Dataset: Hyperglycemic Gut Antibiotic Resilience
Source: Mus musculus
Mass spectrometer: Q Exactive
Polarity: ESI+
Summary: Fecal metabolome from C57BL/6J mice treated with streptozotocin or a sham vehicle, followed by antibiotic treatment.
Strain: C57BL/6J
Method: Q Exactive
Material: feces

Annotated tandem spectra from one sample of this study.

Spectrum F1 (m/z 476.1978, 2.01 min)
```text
(70.0287,9.3%) C3H4NO+
(70.0651,5.5%) C4H8N+
(72.0806,5.3%) C4H10N+
(76.0391,5.2%) C2H6NO2+
(84.0442,8.5%) C4H6NO+
(84.0806,10.0%) C5H10N+
(86.0961,100.0%) C5H12N+
(88.0391,3.8%)
(116.0701,3.3%)
(127.0498,3.2%)
(130.0497,3.4%)
(133.0609,2.6%)
(145.0604,10.2%) C5H9N2O3+
(173.0557,6.2%) C6H9N2O4+
(191.0656,24.7%) C6H11N2O5+
(198.0625,2.4%)
(201.1218,3.0%)
(202.8067,2.5%)
(258.1435,7.8%) C11H20N3O4+
(286.1385,8.4%) C12H20N3O5+ (loss of C6H10N2O5)
(304.1502,6.4%) C12H22N3O6+ (loss of C6H8N2O4)
(476.2027,5.8%) precursor
```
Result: Ion C18H30N5O10+, likely [M+H]+ of C18H29N5O10; structure open. Likely class: Polypeptides.

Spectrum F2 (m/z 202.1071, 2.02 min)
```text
(57.0335,11.8%) C3H5O+ (loss of C6H11NO3)
(57.0700,20.1%) C4H9+ (loss of C5H7NO4)
(67.0542,15.5%) C5H7+ (loss of C4H9NO4)
(69.0697,18.7%) C5H9+ (loss of C4H7NO4)
(70.0286,14.8%) C3H4NO+ (loss of C6H12O3)
(70.0650,18.1%) C4H8N+ (loss of C5H8O4)
(71.0488,14.1%) C4H7O+ (loss of C5H9NO3)
(72.0442,12.7%) C3H6NO+ (loss of C6H10O3)
(73.0282,18.7%) C3H5O2+ (loss of C6H11NO2)
(85.0646,14.3%) C5H9O+ (loss of C4H7NO3)
(95.0488,16.1%) C6H7O+ (loss of C3H9NO3)
(98.0232,22.4%) C4H4NO2+ (loss of C5H12O2)
(100.0389,12.9%) C4H6NO2+ (loss of C5H10O2)
(116.0339,20.7%) C4H6NO3+ (loss of C5H10O)
(124.0752,20.2%) C7H10NO+ (loss of C2H6O3)
(128.0697,10.4%) C6H10NO2+ (loss of C3H6O2)
(139.0755,10.4%) C8H11O2+ (loss of CH5NO2)
(142.0858,21.4%) C7H12NO2+ (loss of C2H4O2)
(156.1021,10.7%) C8H14NO2+ (loss of CH2O2)
(160.0968,11.4%) C7H14NO3+ (loss of C2H2O)
(184.0966,49.1%) C9H14NO3+ (loss of H2O)
(202.1068,100.0%) precursor
```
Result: The ion is C9H16NO4+.

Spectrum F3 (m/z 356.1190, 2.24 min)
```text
(51.0528,1.4%)
(57.0699,1.7%)
(70.0649,15.6%) C4H8N+
(71.0492,1.6%)
(84.0442,5.5%) C4H6NO+
(84.0804,10.3%) C5H10N+
(86.0962,2.2%)
(91.0540,2.2%)
(114.0661,2.2%)
(116.0704,7.5%) C5H10NO2+
(135.0294,3.3%)
(136.0751,2.4%)
(153.0396,3.1%)
(154.0604,2.0%)
(178.0717,98.4%) C7H8N5O+ (loss of C6H10O6)
(179.0550,3.0%)
(224.0770,100.0%) C8H10N5O3+ (loss of C5H8O4)
```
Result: Ion C13H18N5O7+, likely [M+H]+ of C13H17N5O7; structure open. Likely class: Purine nucleosides.
Possible structures for C13H17N5O7 [M+H]+ (probability): 39% CC(Nc1nc(O)c2ncn(C3OC(CO)C(O)C3O)c2n1)C(=O)O; 4% CC(C(=O)O)C12N=CN(C3OC(CO)C(O)C3O)C1=NC(=N)NC2=O; 57% not listed

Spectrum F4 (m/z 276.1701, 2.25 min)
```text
(70.0649,18.4%) C4H8N+
(72.0805,7.0%) C4H10N+
(84.0441,7.2%) C4H6NO+ (loss of C11H16N2O)
(84.0805,63.8%) C5H10N+ (loss of C10H12N2O2)
(91.0539,68.3%) C7H7+ (loss of C8H15N3O2)
(96.0439,6.6%) C5H6NO+ (loss of C10H16N2O)
(98.0599,7.0%) C5H8NO+ (loss of C10H14N2O)
(112.0752,11.8%) C6H10NO+ (loss of C9H12N2O)
(116.0704,13.2%) C5H10NO2+ (loss of C10H12N2)
(120.0804,59.0%) C8H10N+ (loss of C7H12N2O2)
(129.1019,12.9%) C6H13N2O+ (loss of C9H9NO)
(130.0647,11.4%) C9H8N+ (loss of C6H14N2O2)
(138.0545,43.9%) C7H8NO2+ (loss of C8H14N2)
(144.0467,8.7%)
(144.0656,6.7%)
(168.0647,8.9%)
(175.0859,32.1%) C10H11N2O+ (loss of C5H11NO)
(186.0756,9.8%)
(186.1273,11.3%) C13H16N+ (loss of C2H6N2O2)
(231.1484,23.2%) C14H19N2O+ (loss of CH3NO)
(259.1433,89.6%) C15H19N2O2+ (loss of NH3)
(276.1697,100.0%) precursor
```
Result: Ion C15H22N3O2+, likely [M+H]+ of C15H21N3O2; structure open. Likely class: Carboxylic acids and derivatives.
Possible structures for C15H21N3O2 [M+H]+ (probability): 17% 3-(4-aminobutyl)-6-benzylpiperazine-2,5-dione, NCCCCC1NC(=O)C(Cc2ccccc2)NC1=O; 5% CC(C)(N)CC1NC(=O)C(Cc2ccccc2)NC1=O (in silico); 78% not listed

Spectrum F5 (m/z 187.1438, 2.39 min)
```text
(55.9345,29.0%)
(70.0649,24.5%)
(72.0442,19.4%) C3H6NO+ (loss of C6H13NO)
(72.0806,11.5%)
(72.9369,12.4%)
(81.0696,13.3%)
(83.0852,11.3%)
(86.0962,100.0%) C5H12N+ (loss of C4H7NO2)
(88.0213,39.2%)
(90.9475,13.7%)
(95.0853,16.2%)
(114.0912,22.4%) C6H12NO+ (loss of C3H7NO)
(118.9424,10.3%)
(118.9670,11.5%)
(119.9747,10.7%)
(123.0800,30.3%)
(128.1067,92.6%) C7H14NO+ (loss of C2H5NO)
(145.1332,95.5%) C7H17N2O+ (loss of C2H2O)
(146.0598,11.2%)
(163.9398,13.3%)
(181.9503,17.2%)
(187.1436,28.7%) precursor
```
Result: Formula C9H18N2O2, ion [M+H]+. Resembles N-(5-acetamidopentyl)acetamide (CC(=O)NCCCCCNC(C)=O) but not peak for peak; possibly an isomer. Compound class: Organic acids and derivatives > Carboxylic acids and derivatives.

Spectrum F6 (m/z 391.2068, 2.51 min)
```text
(70.0284,6.7%) C3H4NO+
(70.0649,56.6%) C4H8N+
(72.0807,6.7%) C4H10N+
(81.0332,22.4%) C5H5O+
(84.0805,32.1%) C5H10N+
(85.0281,6.4%) C4H5O2+
(86.0961,16.5%) C5H12N+
(98.0960,5.6%) C6H12N+
(110.0595,5.5%) C6H8NO+
(110.0712,9.3%)
(112.0753,8.7%) C6H10NO+
(149.0228,16.8%) C8H5O3+
(178.0858,7.2%) C10H12NO2+
(181.0488,32.5%) C9H9O4+
(196.0961,17.4%) C10H14NO3+ (loss of C7H17NO5)
(214.1062,23.9%) C10H16NO4+ (loss of C7H15NO4)
(216.1219,6.3%) C10H18NO4+ (loss of C7H13NO4)
(229.1531,8.0%) C11H21N2O3+ (loss of C6H10O5)
(232.1182,9.3%) C10H18NO5+ (loss of C7H13NO3)
(355.1849,100.0%) C17H27N2O6+ (loss of 2 H2O)
(373.1959,28.6%) C17H29N2O7+ (loss of H2O)
(391.2023,29.4%) precursor
```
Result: Ion C17H31N2O8+, likely [M+H]+ of C17H30N2O8; structure open. Likely class: Carboxylic acids and derivatives.
Possible structures for C17H30N2O8 [M+H]+ (probability): 6% CC(C)CC(NC(=O)C1CCCN1CC(=O)C(O)C(O)C(O)CO)C(=O)O (in silico); 5% CCC(C)C(NC(=O)C1CCCN1CC(=O)C(O)C(O)C(O)CO)C(=O)O (in silico); 89% not listed

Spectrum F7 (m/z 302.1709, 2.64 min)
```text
(60.0808,1.6%)
(67.0539,1.9%)
(68.0493,9.6%) C4H6N+
(69.0414,1.5%)
(70.0649,5.1%) C4H8N+
(72.0805,3.0%)
(84.0442,1.9%)
(84.0807,7.2%) C5H10N+
(85.0280,4.1%) C4H5O2+
(86.0598,29.4%) C4H8NO+
(86.0961,52.1%) C5H12N+
(102.0908,2.3%)
(114.0545,3.2%)
(114.0660,2.8%)
(116.0700,2.7%)
(132.0652,100.0%) C5H10NO3+ (loss of C8H14N2O2)
(143.1175,33.5%) C7H15N2O+ (loss of C6H9NO4)
(145.1330,4.4%) C7H17N2O+ (loss of C6H7NO4)
(154.0854,1.5%)
(171.1126,8.3%) C8H15N2O2+ (loss of C5H9NO3)
(243.1693,5.6%) C12H23N2O3+ (loss of CHNO2)
(257.1644,2.1%)
```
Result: Ion C13H24N3O5+, likely [M+H]+ of C13H23N3O5; structure open. Likely class: Carboxylic acids and derivatives.
Possible structures for C13H23N3O5 [M+H]+ (probability): 27% CC(C)CC(NC(=O)CN)C(=O)N1CC(O)CC1C(=O)O; 6% CCC(C)C(NC(=O)CN)C(=O)N1CC(O)CC1C(=O)O (in silico); 67% not listed

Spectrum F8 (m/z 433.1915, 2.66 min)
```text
(57.0700,6.3%) C4H9+
(70.0286,8.0%) C3H4NO+
(70.0650,18.0%) C4H8N+
(71.0853,8.3%) C5H11+
(72.0807,8.0%) C4H10N+
(84.0442,29.6%) C4H6NO+
(84.0805,23.1%) C5H10N+
(85.1009,8.3%) C6H13+
(86.0961,100.0%) C5H12N+
(88.0390,5.4%) C3H6NO2+
(102.0546,19.7%) C4H8NO2+
(110.0710,9.9%) C5H8N3+
(130.0494,5.7%) C5H8NO3+
(149.0229,10.3%) C8H5O3+
(187.0711,15.7%) C7H11N2O4+
(189.1225,15.0%) C8H17N2O3+
(201.1230,20.4%) C9H17N2O3+
(205.0811,15.8%) C7H13N2O5+
(217.0810,9.3%) C8H13N2O5+
(229.1177,7.0%) C10H17N2O4+
(245.0763,16.1%) C9H13N2O6+ (loss of C8H16N2O3)
(358.1594,6.8%) C15H24N3O7+ (loss of C2H5NO2)
```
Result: Ion C17H29N4O9+, likely [M+H]+ of C17H28N4O9; structure open. Likely class: Polypeptides.

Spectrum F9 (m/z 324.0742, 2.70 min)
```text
(56.0496,37.9%) C3H6N+
(60.0556,16.1%)
(61.0106,100.0%) C2H5S+
(70.0649,86.8%) C4H8N+
(84.0440,17.4%) C4H6NO+
(84.0804,29.8%) C5H10N+
(104.0526,41.7%) C4H10NS+
(107.0489,12.8%) C7H7O+
(110.0711,7.9%)
(116.0702,40.8%) C5H10NO2+
(129.0177,13.9%) C5H5O4+ (loss of C6H13NO4S)
(133.0312,13.7%) C5H9O2S+ (loss of C6H9NO6)
(149.1072,10.8%)
(150.0572,20.8%) C5H12NO2S+ (loss of C6H6O6)
(156.0287,15.8%) C6H6NO4+ (loss of C5H12O4S)
(181.0961,21.9%)
(189.0690,15.3%)
(209.0916,14.9%)
(212.0549,17.7%) C9H10NO5+ (loss of C2H8O3S)
(258.0599,8.0%) C10H12NO7+ (loss of CH6OS)
(260.0571,29.7%) C10H14NO5S+ (loss of CH2O2 + H2O)
(278.0682,32.1%) C10H16NO6S+ (loss of CH2O2)
```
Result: Ion C11H18NO8S+, likely [M+H]+ of C11H17NO8S; structure open. Likely class: Carboxylic acids and derivatives.
Possible structures for C11H17NO8S [M+H]+ (probability): 20% CSCCC(NC(=O)CC(O)(CC(=O)O)C(=O)O)C(=O)O; 15% CSCCC(NC(=O)C(O)(CC(=O)O)CC(=O)O)C(=O)O; 3% CSCCC(N)C(=O)OC(=O)CC(O)(CC(=O)O)C(=O)O; 62% not listed

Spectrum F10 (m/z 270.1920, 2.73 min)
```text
(60.0557,3.4%)
(69.0697,1.8%)
(70.0649,6.9%) C4H8N+
(71.0490,2.7%)
(85.0394,2.5%)
(85.0646,3.6%) C5H9O+ (loss of C7H15N5O)
(86.0961,9.0%) C5H12N+ (loss of C7H12N4O2)
(98.0597,25.4%) C5H8NO+ (loss of C7H16N4O)
(110.0597,1.9%)
(113.1071,3.2%) C6H13N2+ (loss of C6H11N3O2)
(125.0464,2.9%)
(138.1274,6.5%) C9H16N+ (loss of C3H8N4O2)
(140.0702,6.0%) C7H10NO2+ (loss of C5H14N4)
(141.1018,5.0%) C7H13N2O+ (loss of C5H11N3O)
(166.1221,7.1%) C10H16NO+ (loss of C2H8N4O)
(182.1646,2.0%)
(183.1487,35.7%) C10H19N2O+ (loss of C2H5N3O)
(210.1603,1.8%)
(211.1434,67.8%) C11H19N2O2+ (loss of CH5N3)
(224.1266,4.6%)
(253.1647,8.9%) C12H21N4O2+ (loss of NH3)
(270.1914,100.0%) precursor
```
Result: Ion C12H24N5O2+, likely [M+H]+ of C12H23N5O2; structure open. Likely class: Carboxylic acids and derivatives.
Possible structures for C12H23N5O2 [M+H]+ (probability): 44% cyclo(L-Leu-Arg), CC(C)CC1NC(=O)C(CCCNC(=N)N)NC1=O; 7% CCC(C)C1NC(=O)C(CCCNC(=N)N)NC1=O (in silico); 49% not listed

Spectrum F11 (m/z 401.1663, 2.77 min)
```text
(70.0285,25.4%) C3H4NO+
(70.0650,100.0%) C4H8N+
(72.0441,7.8%) C3H6NO+
(72.0807,31.3%) C4H10N+
(74.0235,8.8%) C2H4NO2+
(84.0441,8.7%) C4H6NO+
(84.0805,54.1%) C5H10N+
(86.0962,69.7%) C5H12N+
(88.0392,37.9%) C3H6NO2+
(100.0390,45.6%) C4H6NO2+
(116.0703,95.8%) C5H10NO2+
(127.0501,8.0%) C5H7N2O2+
(127.0863,7.4%) C6H11N2O+
(130.0862,10.9%) C6H12NO2+
(159.0757,9.3%) C6H11N2O3+
(197.0912,8.8%) C9H13N2O3+
(201.1228,19.4%) C9H17N2O3+
(215.0663,21.2%) C8H11N2O5+ (loss of C8H14N2O3)
(229.1179,10.9%) C10H17N2O4+ (loss of C6H8N2O4)
(258.1074,26.7%) C10H16N3O5+ (loss of C6H9NO3)
(286.1030,24.9%) C11H16N3O6+ (loss of C5H9NO2)
(355.1609,9.4%) C15H23N4O6+ (loss of CH2O2)
```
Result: Ion C16H25N4O8+, likely [M+H]+ of C16H24N4O8; structure open. Likely class: Polypeptides.
Possible structures for C16H24N4O8 [M+H]+ (probability): 17% CC(=O)NCC(=O)NC(CC(=O)O)C(=O)NC(C)C(=O)N1CCCC1C(=O)O (in silico); 83% not listed

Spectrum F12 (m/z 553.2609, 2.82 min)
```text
(68.0492,6.2%) C4H6N+
(70.0650,100.0%) C4H8N+
(84.0440,6.9%) C4H6NO+
(84.0804,18.5%) C5H10N+
(86.0598,50.4%) C4H8NO+
(102.0546,6.6%) C4H8NO2+
(110.0709,12.1%) C5H8N3+
(114.0546,5.8%) C5H8NO2+
(116.0704,28.0%) C5H10NO2+
(127.0863,9.9%) C6H11N2O+
(142.0490,3.7%)
(143.0811,33.4%) C6H11N2O2+
(155.0811,6.1%) C7H11N2O2+
(171.0759,48.4%) C7H11N2O3+
(173.0918,18.7%) C7H13N2O3+
(183.0758,4.4%) C8H11N2O3+
(213.1220,3.9%)
(268.1285,10.7%) C12H18N3O4+
(286.1383,22.2%) C12H20N3O5+
(383.1911,47.3%) C17H27N4O6+ (loss of C7H10N2O3)
(438.1968,4.5%) C19H28N5O7+ (loss of C5H9NO2)
(553.2589,71.5%) precursor
```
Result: Ion C24H37N6O9+, likely [M+H]+ of C24H36N6O9; structure open.
Possible structures for C24H36N6O9 [M+H]+ (probability): 13% O=C(NCC(=O)N1CCCC1C(=O)N1CC(O)CC1C(=O)NCC(=O)N1CCCC1C(=O)O)C1CC(O)CN1 (in silico); 87% not listed

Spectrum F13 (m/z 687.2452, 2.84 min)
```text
(56.0496,3.1%)
(70.0650,100.0%) C4H8N+
(74.0598,10.7%) C3H8NO+
(84.0441,6.3%) C4H6NO+
(84.0805,5.4%) C5H10N+
(88.0394,2.2%)
(116.0701,2.1%)
(134.0442,2.2%)
(181.0601,3.2%)
(199.1070,9.4%) C9H15N2O3+
(227.1021,14.7%) C10H15N2O4+
(235.0917,7.8%) C8H15N2O6+
(300.1544,3.2%)
(310.1404,2.9%)
(324.1180,3.6%)
(328.1478,5.9%)
(443.1768,5.2%) C18H27N4O9+
(453.1623,3.6%)
(461.1847,8.1%)
(526.2111,2.7%)
(554.2056,5.5%)
(669.2246,2.7%)
```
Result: Ion C27H39N6O15+, likely [M+H]+ of C27H38N6O15; structure open. Likely class: Peptidomimetics.
Possible structures for C27H38N6O15 [M+H]+ (probability): 20% CC(O)C(NC(=O)C(CCC(=O)O)NC(=O)C1CCCN1C(=O)C(CC(=O)O)NC(=O)C1CCC(=O)N1)C(=O)NC(CC(=O)O)C(=O)O (in silico); 80% not listed

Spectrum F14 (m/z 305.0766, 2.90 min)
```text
(70.0286,21.3%) C3H4NO+
(70.0651,15.7%) C4H8N+
(72.0805,8.8%)
(74.0234,10.2%) C2H4NO2+
(84.0805,21.7%)
(85.0281,18.8%) C4H5O2+
(86.0961,78.6%)
(87.0995,15.2%)
(116.0492,55.5%) C8H6N+ (loss of C6H7NO6)
(127.0499,8.9%) C5H7N2O2+ (loss of C9H6O4)
(132.1017,28.2%)
(144.0440,51.5%) C9H6NO+ (loss of C5H7NO5)
(170.0592,11.6%) C11H8NO+ (loss of C3H5NO5)
(172.0388,79.1%) C10H6NO2+ (loss of C4H7NO4)
(173.0551,10.5%) C6H9N2O4+ (loss of C8H4O2)
(187.0864,17.4%) C11H11N2O+ (loss of C3H2O5)
(189.0658,11.9%) C10H9N2O2+ (loss of C4H4O4)
(190.0494,36.5%) C10H8NO3+ (loss of C4H5NO3)
(215.0812,19.0%) C12H11N2O2+ (loss of C2H2O4)
(240.1344,11.1%)
(245.1280,9.0%)
(305.0760,100.0%) precursor
```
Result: Ion C14H13N2O6+, likely [M+H]+ of C14H12N2O6; structure open. Likely class: Carboxylic acids and derivatives.

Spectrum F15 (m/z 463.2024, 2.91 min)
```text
(56.0496,12.2%) C3H6N+
(70.0286,9.0%) C3H4NO+
(70.0650,29.2%) C4H8N+
(72.0808,7.1%) C4H10N+
(74.0234,6.7%) C2H4NO2+
(74.0598,60.4%) C3H8NO+
(84.0441,16.1%) C4H6NO+
(84.0804,28.5%) C5H10N+
(86.0962,100.0%) C5H12N+
(88.0391,12.3%) C3H6NO2+
(102.0547,7.7%) C4H8NO2+
(110.0711,9.0%) C5H8N3+
(116.0701,9.4%) C5H10NO2+
(134.0446,7.7%) C4H8NO4+
(155.1173,6.8%) C8H15N2O+
(201.1227,41.6%) C9H17N2O3+
(217.0813,8.2%) C8H13N2O5+
(229.1176,14.6%) C10H17N2O4+
(235.0916,52.9%) C8H15N2O6+
(245.0758,7.6%) C9H13N2O6+
(330.1649,12.4%) C14H24N3O6+ (loss of C4H7NO4)
(445.1921,12.7%) C18H29N4O9+ (loss of H2O)
```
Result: Ion C18H31N4O10+, likely [M+H]+ of C18H30N4O10; structure open. Likely class: Polypeptides.
Possible structures for C18H30N4O10 [M+H]+ (probability): 19% Asp-Leu-Thr-Asp, CC(C)CC(NC(=O)C(N)CC(=O)O)C(=O)NC(C(=O)NC(CC(=O)O)C(=O)O)C(C)O; 4% CC(C)CC(N)C(=O)NC(CC(=O)O)C(=O)NC(C(=O)NC(CC(=O)O)C(=O)O)C(C)O (in silico); 77% not listed

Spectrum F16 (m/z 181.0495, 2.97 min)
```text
(55.0180,2.5%) C3H3O+ (loss of C6H6O3)
(65.0385,21.8%) C5H5+ (loss of C4H4O4)
(67.0542,8.3%) C5H7+ (loss of C4H2O4)
(69.0334,2.2%) C4H5O+ (loss of C5H4O3)
(79.0538,3.1%) C6H7+ (loss of C3H2O4)
(82.0411,9.4%)
(85.0281,13.1%) C4H5O2+ (loss of C5H4O2)
(93.0333,4.2%) C6H5O+ (loss of C3H4O3)
(93.0696,3.0%) C7H9+ (loss of C2O4)
(95.0488,4.5%) C6H7O+ (loss of C3H2O3)
(97.0644,6.1%) C6H9O+ (loss of C3O3)
(108.0200,6.6%) C6H4O2+•
(110.0359,10.5%) C6H6O2+•
(111.0437,4.2%) C6H7O2+ (loss of C3H2O2)
(111.9679,2.6%)
(123.0069,3.4%)
(125.0597,4.8%) C7H9O2+ (loss of C2O2)
(138.0306,6.2%) C7H6O3+•
(142.0255,4.0%) C6H6O4+•
(153.0549,4.5%) C8H9O3+ (loss of CO)
(171.0648,16.4%)
(181.0489,100.0%) precursor
```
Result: The ion is C9H9O4+. Likely class: Benzene and substituted derivatives. Possibly formed in the source.

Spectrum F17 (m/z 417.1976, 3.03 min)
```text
(56.0495,1.6%)
(68.0494,4.4%) C4H6N+
(69.0697,2.1%)
(70.0650,12.0%) C4H8N+
(72.0806,9.8%) C4H10N+
(84.0442,2.6%)
(84.0805,11.4%) C5H10N+
(86.0598,17.0%) C4H8NO+
(86.0962,100.0%) C5H12N+
(100.0392,1.5%)
(110.0710,2.5%)
(116.0703,6.3%) C5H10NO2+
(130.0860,2.5%)
(132.0652,44.8%) C5H10NO3+
(145.0603,5.7%) C5H9N2O3+
(173.0558,5.3%) C6H9N2O4+
(203.1023,1.7%)
(217.1177,2.0%)
(241.1177,3.1%)
(245.1488,1.9%)
(258.1439,11.1%) C11H20N3O4+ (loss of C6H9NO4)
(286.1387,11.6%) C12H20N3O5+ (loss of C5H9NO3)
```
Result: Ion C17H29N4O8+, likely [M+H]+ of C17H28N4O8; structure open.

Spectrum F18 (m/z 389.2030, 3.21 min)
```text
(60.0444,15.2%) C2H6NO+
(70.0286,23.0%) C3H4NO+
(70.0650,40.9%) C4H8N+
(72.0805,27.1%) C4H10N+
(84.0442,70.7%) C4H6NO+
(84.0806,69.7%) C5H10N+
(86.0962,100.0%) C5H12N+
(87.0551,14.9%) C3H7N2O+
(88.0390,31.3%) C3H6NO2+
(102.0548,62.1%) C4H8NO2+
(113.0227,10.1%) C5H5O3+
(116.0703,12.0%) C5H10NO2+
(129.0657,17.8%) C5H9N2O2+
(130.0497,17.1%) C5H8NO3+
(132.1016,10.6%) C6H14NO2+
(147.0760,89.9%) C5H11N2O3+
(170.1170,18.4%) C9H16NO2+
(171.0758,14.5%) C7H11N2O3+
(215.1382,59.2%) C10H19N2O3+ (loss of C6H10N2O4)
(243.1327,26.4%) C11H19N2O4+ (loss of C5H10N2O3)
(258.1076,74.7%) C10H16N3O5+ (loss of C6H13NO2)
(389.2067,18.2%)
```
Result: Ion C16H29N4O7+, likely [M+H]+ of C16H28N4O7; structure open.
Possible structures for C16H28N4O7 [M+H]+ (probability): 7% Ile-Glu-Gln, CCC(C)C(N)C(=O)NC(CCC(=O)O)C(=O)NC(CCC(N)=O)C(=O)O; 5% Leu-Glu-Gln, CC(C)CC(N)C(=O)NC(CCC(=O)O)C(=O)NC(CCC(N)=O)C(=O)O; 88% not listed

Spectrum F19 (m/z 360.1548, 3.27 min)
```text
(70.0285,6.8%) C3H4NO+
(70.0649,16.2%) C4H8N+
(72.0806,22.2%) C4H10N+
(84.0806,31.5%) C5H10N+
(86.0962,15.4%) C5H12N+
(116.0702,7.6%) C5H10NO2+
(130.0648,12.9%) C9H8N+
(131.0485,6.9%) C9H7O+
(144.0804,24.0%) C10H10N+
(145.0757,35.1%) C9H9N2+
(154.0646,47.1%) C11H8N+
(156.0803,9.5%) C11H10N+
(169.0755,59.1%) C11H9N2+ (loss of C7H13NO5)
(170.0595,11.1%) C11H8NO+ (loss of C7H14N2O4)
(171.0911,100.0%) C11H11N2+ (loss of C7H11NO5)
(188.0700,6.4%) C11H10NO2+ (loss of C7H12N2O3)
(197.0705,13.4%) C12H9N2O+ (loss of C6H13NO4)
(215.0808,61.8%) C12H11N2O2+ (loss of C6H11NO3)
(217.0951,9.2%)
(314.1487,33.6%) C17H20N3O3+ (loss of CH2O2)
(316.1644,19.2%) C17H22N3O3+ (loss of CO2)
(360.1519,30.5%) precursor
```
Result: Ion C18H22N3O5+, likely [M+H]+ of C18H21N3O5; structure open.
Possible structures for C18H21N3O5 [M+H]+ (probability): 10% CC(C)C(NC(=O)C1Cc2c([nH]c3ccccc23)C(C(=O)O)N1)C(=O)O (in silico); 90% not listed

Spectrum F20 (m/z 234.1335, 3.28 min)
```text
(55.0544,4.3%) C4H7+ (loss of C6H13NO5)
(70.0285,6.2%) C3H4NO+ (loss of C7H16O4)
(71.0854,3.5%) C5H11+ (loss of C5H9NO5)
(72.0443,17.5%) C3H6NO+ (loss of C7H14O4)
(79.0541,4.9%) C6H7+ (loss of C4H13NO5)
(81.0696,23.1%) C6H9+ (loss of C4H11NO5)
(83.0854,3.3%) C6H11+ (loss of C4H9NO5)
(86.0597,4.8%) C4H8NO+ (loss of C6H12O4)
(86.0962,14.0%) C5H12N+ (loss of C5H8O5)
(88.0212,2.9%)
(90.0547,100.0%) C3H8NO2+ (loss of C7H12O3)
(98.0236,12.4%) C4H4NO2+ (loss of C6H16O3)
(99.0804,10.2%) C6H11O+ (loss of C4H9NO4)
(104.0703,6.1%) C4H10NO2+ (loss of C6H10O3)
(109.0646,18.4%) C7H9O+ (loss of C3H11NO4)
(114.0661,4.5%)
(116.0339,12.2%) C4H6NO3+ (loss of C6H14O2)
(138.0910,18.0%) C8H12NO+ (loss of C2H8O4)
(156.1021,3.8%) C8H14NO2+ (loss of C2H6O3)
(198.1121,29.2%) C10H16NO3+ (loss of 2 H2O)
(216.1225,26.2%) C10H18NO4+ (loss of H2O)
(234.1315,39.4%) precursor
```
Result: Level 3: related to the [M+H]+ ion of pantothenic acid, CC(C)(CO)C(O)C(=O)NCCC(=O)O, with +CH2 (+14.0157 Da). Likely C10H19NO5, observed as [M+H]+. The scaffold is a hypothesis.

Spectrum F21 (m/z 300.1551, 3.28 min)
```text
(69.0697,14.6%) C5H9+
(70.0286,36.6%) C3H4NO+
(70.0650,54.5%) C4H8N+
(71.0602,8.2%) C3H7N2+
(72.0806,9.6%) C4H10N+
(84.0442,9.2%) C4H6NO+
(84.0805,21.5%) C5H10N+
(86.0962,48.6%) C5H12N+
(96.0441,16.5%) C5H6NO+
(98.0598,8.7%) C5H8NO+
(99.0550,15.7%) C4H7N2O+
(113.0707,100.0%) C5H9N2O+ (loss of C8H13NO4)
(115.0500,35.7%) C4H7N2O2+ (loss of C9H15NO3)
(138.0912,10.4%) C8H12NO+ (loss of C5H10N2O4)
(141.0656,91.9%) C6H9N2O2+ (loss of C7H13NO3)
(155.1175,46.4%) C8H15N2O+ (loss of C5H7NO4)
(169.0605,36.0%) C7H9N2O3+ (loss of C6H13NO2)
(183.1124,89.6%) C9H15N2O2+ (loss of C4H7NO3)
(197.1277,10.2%) C10H17N2O2+ (loss of C3H5NO3)
(211.1071,22.2%) C10H15N2O3+ (loss of C3H7NO2)
(254.1492,71.3%) C12H20N3O3+ (loss of CH2O2)
(300.1551,12.9%) precursor
```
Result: The ion is C13H22N3O5+. This ion alone may not settle the call.

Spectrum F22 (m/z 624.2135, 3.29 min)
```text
(70.0286,67.6%) C3H4NO+
(70.0650,100.0%) C4H8N+
(72.0807,11.3%) C4H10N+
(84.0441,13.6%) C4H6NO+
(84.0806,43.4%) C5H10N+
(86.0598,11.5%) C4H8NO+
(86.0961,17.3%) C5H12N+
(88.0391,45.0%) C3H6NO2+
(91.0539,15.3%) C7H7+
(110.0710,26.4%) C5H8N3+
(116.0702,60.0%) C5H10NO2+
(119.0486,14.0%) C8H7O+
(130.0497,9.4%) C5H8NO3+
(136.0753,81.6%) C8H10NO+
(185.0551,34.3%) C7H9N2O4+
(203.0654,9.6%) C7H11N2O5+
(231.0604,24.1%) C8H11N2O6+
(279.1328,22.5%) C14H19N2O4+
(346.0873,40.8%) C12H16N3O9+
(463.1442,10.5%)
(481.1540,36.1%) C20H25N4O10+ (loss of C6H9NO3)
(509.1500,38.7%) C21H25N4O11+ (loss of C5H9NO2)
```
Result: Ion C26H34N5O13+, likely [M+H]+ of C26H33N5O13; structure open.

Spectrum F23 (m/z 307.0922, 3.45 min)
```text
(70.0650,58.8%) C4H8N+
(84.0806,32.2%) C5H10N+
(85.0281,5.1%) C4H5O2+
(86.0961,12.5%)
(112.0865,18.7%)
(127.0384,5.3%) C6H7O3+ (loss of C8H8N2O3)
(130.0648,96.0%) C9H8N+ (loss of C5H7NO6)
(130.0856,8.9%)
(132.0440,25.0%) C8H6NO+ (loss of C6H9NO5)
(136.1118,18.2%)
(146.0597,13.3%) C9H8NO+ (loss of C5H7NO5)
(157.0757,86.5%) C10H9N2+ (loss of C4H6O6)
(158.0596,100.0%) C10H8NO+ (loss of C4H7NO5)
(167.0703,5.5%) C9H11O3+ (loss of C5H4N2O3)
(175.0860,58.4%) C10H11N2O+ (loss of C4H4O5)
(201.0655,6.4%) C11H9N2O2+ (loss of C3H6O4)
(203.0808,6.2%) C11H11N2O2+ (loss of C3H4O4)
(221.0914,5.3%) C11H13N2O3+ (loss of C3H2O3)
(243.0759,10.3%) C13H11N2O3+ (loss of CH2O2 + H2O)
(261.0862,51.7%) C13H13N2O4+ (loss of CH2O2)
(289.0815,19.2%) C14H13N2O5+ (loss of H2O)
(307.0919,7.9%) precursor
```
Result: Ion C14H15N2O6+, likely [M+H]+ of C14H14N2O6; structure open.

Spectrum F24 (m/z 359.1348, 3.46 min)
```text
(56.0496,28.3%) C3H6N+
(70.0285,14.4%) C3H4NO+
(70.0650,48.2%) C4H8N+
(72.0806,16.1%) C4H10N+
(84.0441,10.5%) C4H6NO+
(84.0806,29.7%) C5H10N+
(86.0962,31.6%) C5H12N+
(99.0551,46.3%) C4H7N2O+
(116.0704,20.0%) C5H10NO2+
(127.0499,37.1%) C5H7N2O2+
(130.0648,51.6%) C9H8N+
(132.0804,11.5%) C9H10N+
(146.0595,7.5%) C9H8NO+
(159.0912,52.3%) C10H11N2+
(170.0593,15.3%) C11H8NO+ (loss of C6H11N3O4)
(181.0753,11.6%) C12H9N2+ (loss of C5H10N2O5)
(188.0694,13.3%) C11H10NO2+ (loss of C6H9N3O3)
(224.0810,8.2%) C13H10N3O+ (loss of C4H9NO4)
(284.1020,8.5%) C15H14N3O3+ (loss of C2H5NO2)
(295.1177,38.3%) C16H15N4O2+ (loss of CH2O2 + H2O)
(313.1284,100.0%) C16H17N4O3+ (loss of CH2O2)
(341.1233,23.4%) C17H17N4O4+ (loss of H2O)
```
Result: Ion C17H19N4O5+, likely [M+H]+ of C17H18N4O5; structure open. Likely class: Carboxylic acids and derivatives.
Possible structures for C17H18N4O5 [M+H]+ (probability): 9% CN1CC(=O)N(CC(=O)NC(Cc2c[nH]c3ccccc23)C(=O)O)C1=O (in silico); 3% CC1NC(=O)N(CC(=O)NC(Cc2c[nH]c3ccccc23)C(=O)O)C1=O (in silico); 88% not listed

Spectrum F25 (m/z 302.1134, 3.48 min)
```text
(70.0286,3.8%)
(70.0650,4.3%) C4H8N+
(84.0806,5.5%) C5H10N+
(86.0963,5.0%)
(100.0502,2.7%)
(114.0663,1.5%)
(130.0648,100.0%) C9H8N+ (loss of C6H8N2O4)
(142.0646,1.9%)
(146.0598,1.9%)
(157.0754,2.2%)
(158.0596,5.0%) C10H8NO+ (loss of C5H8N2O3)
(159.0911,3.5%)
(169.0754,1.6%)
(170.0597,10.4%) C11H8NO+ (loss of C4H8N2O3)
(185.0706,10.6%) C11H9N2O+ (loss of C4H7NO3)
(188.0701,10.8%) C11H10NO2+ (loss of C4H6N2O2)
(211.0873,2.9%)
(239.0809,2.7%)
(243.1693,1.5%)
(256.1071,11.2%) C14H14N3O2+ (loss of CH2O2)
(284.1019,13.1%) C15H14N3O3+ (loss of H2O)
(302.1137,6.4%) precursor
```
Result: The ion is C15H16N3O4+. This ion alone may not settle the call.
